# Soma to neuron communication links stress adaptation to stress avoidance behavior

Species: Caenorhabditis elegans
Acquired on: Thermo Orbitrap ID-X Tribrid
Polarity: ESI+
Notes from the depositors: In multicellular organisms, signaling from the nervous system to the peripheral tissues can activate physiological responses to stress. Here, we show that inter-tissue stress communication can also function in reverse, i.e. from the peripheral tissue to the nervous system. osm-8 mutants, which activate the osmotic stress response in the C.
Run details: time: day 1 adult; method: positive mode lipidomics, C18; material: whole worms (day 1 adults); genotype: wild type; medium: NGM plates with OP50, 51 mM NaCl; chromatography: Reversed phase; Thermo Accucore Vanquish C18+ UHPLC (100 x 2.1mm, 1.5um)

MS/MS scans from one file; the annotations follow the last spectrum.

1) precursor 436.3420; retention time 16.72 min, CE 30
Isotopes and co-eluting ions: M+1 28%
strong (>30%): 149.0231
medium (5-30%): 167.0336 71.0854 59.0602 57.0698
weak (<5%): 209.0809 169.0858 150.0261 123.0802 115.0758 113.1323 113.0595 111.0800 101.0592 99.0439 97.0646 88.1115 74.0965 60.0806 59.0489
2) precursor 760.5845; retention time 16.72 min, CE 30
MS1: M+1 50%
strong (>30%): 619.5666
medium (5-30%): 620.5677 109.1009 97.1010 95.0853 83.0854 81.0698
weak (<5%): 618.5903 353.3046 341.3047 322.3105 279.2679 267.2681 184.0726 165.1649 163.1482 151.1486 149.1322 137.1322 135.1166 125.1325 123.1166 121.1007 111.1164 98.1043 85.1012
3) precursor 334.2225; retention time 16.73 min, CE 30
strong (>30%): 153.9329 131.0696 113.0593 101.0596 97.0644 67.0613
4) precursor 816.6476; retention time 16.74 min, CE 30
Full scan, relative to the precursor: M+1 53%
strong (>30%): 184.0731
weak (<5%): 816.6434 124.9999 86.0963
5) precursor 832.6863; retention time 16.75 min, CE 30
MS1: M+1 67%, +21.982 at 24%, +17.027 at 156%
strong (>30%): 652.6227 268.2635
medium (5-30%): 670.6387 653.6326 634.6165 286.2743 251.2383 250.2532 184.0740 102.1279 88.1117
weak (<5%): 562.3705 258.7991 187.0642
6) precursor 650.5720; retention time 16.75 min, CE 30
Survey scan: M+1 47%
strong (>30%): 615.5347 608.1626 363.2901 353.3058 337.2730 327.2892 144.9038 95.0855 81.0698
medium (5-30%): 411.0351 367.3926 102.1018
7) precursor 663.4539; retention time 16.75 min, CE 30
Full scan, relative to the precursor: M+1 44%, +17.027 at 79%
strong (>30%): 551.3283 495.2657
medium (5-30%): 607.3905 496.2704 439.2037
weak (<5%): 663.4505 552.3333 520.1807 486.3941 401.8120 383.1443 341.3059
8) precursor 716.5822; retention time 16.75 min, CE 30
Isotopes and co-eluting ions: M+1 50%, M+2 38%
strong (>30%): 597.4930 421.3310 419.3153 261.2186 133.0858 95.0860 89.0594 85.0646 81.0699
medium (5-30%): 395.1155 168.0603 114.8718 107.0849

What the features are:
1 (436.3420): Likely formula C26H42O4 ([M+NH4]+, ion C26H46NO4+).
Peak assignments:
  57.0698: C4H9+
  71.0854: C5H11+
  149.0231: C8H5O3+
  167.0336: C8H7O4+
2 (760.5845): [M+H]+ of PE 37:1, C42H82NO8P (rule-based lipid annotation).
Peak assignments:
  81.0698: C6H9+
  83.0854: C6H11+
  95.0853: C7H11+
  97.1010: C7H13+
  109.1009: C8H13+
  111.1164: C8H15+
3 (334.2225): The ion is C16H32NO6+.
Peak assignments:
  97.0644: C6H9O+
  101.0596: C5H9O2+
  113.0593: C6H9O2+
  131.0696: C6H11O3+
4 (816.6476): Likely formula C46H90NO8P ([M+H]+, ion C46H91NO8P+).
Peak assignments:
  184.0731: C5H15NO4P+
  816.6434: C46H91NO8P+ (precursor)
5 (832.6863): Likely formula C47H93NO10 ([M+H]+, ion C47H94NO10+).
Peak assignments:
  88.1117: C5H14N+
  102.1279: C6H16N+
  250.2532: C17H32N+
  268.2635: C17H34NO+
  286.2743: C17H36NO2+
  652.6227: C41H82NO4+
6 (650.5720): Fragments are those of a diacylglycerol. Mass fits DG 37:3, C40H72O5, as [M+NH4]+.
Peak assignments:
  81.0698: C6H9+
  95.0855: C7H11+
  327.2892: C20H39O3+
  337.2730: C21H37O3+
  367.3926: C25H51O+
  615.5347: C40H71O4+ (H2O + NH3 lost)
7 (663.4539): C42H63O4P, seen as [M+H]+. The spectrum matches Tris(2,4-di-tert-butylphenyl)phosphate, c1(OP(=O)(Oc2ccc(C(C)(C)C)cc2C(C)(C)C)Oc2ccc(C(C)(C)C)cc2C(C)(C)C)ccc(C(C)(C)C)cc1C(C)(C)C (MSI level 2).
Peak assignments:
  495.2657: C30H40O4P+
  551.3283: C34H48O4P+
  607.3905: C38H56O4P+ (C4H8 lost)
  663.4505: C42H64O4P+ (precursor)
8 (716.5822): Ion formula probably C44H78NO6+.
Peak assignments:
  81.0699: C6H9+
  85.0646: C5H9O+
  95.0860: C7H11+
  107.0849: C8H11+
  419.3153: C26H43O4+
  421.3310: C26H45O4+
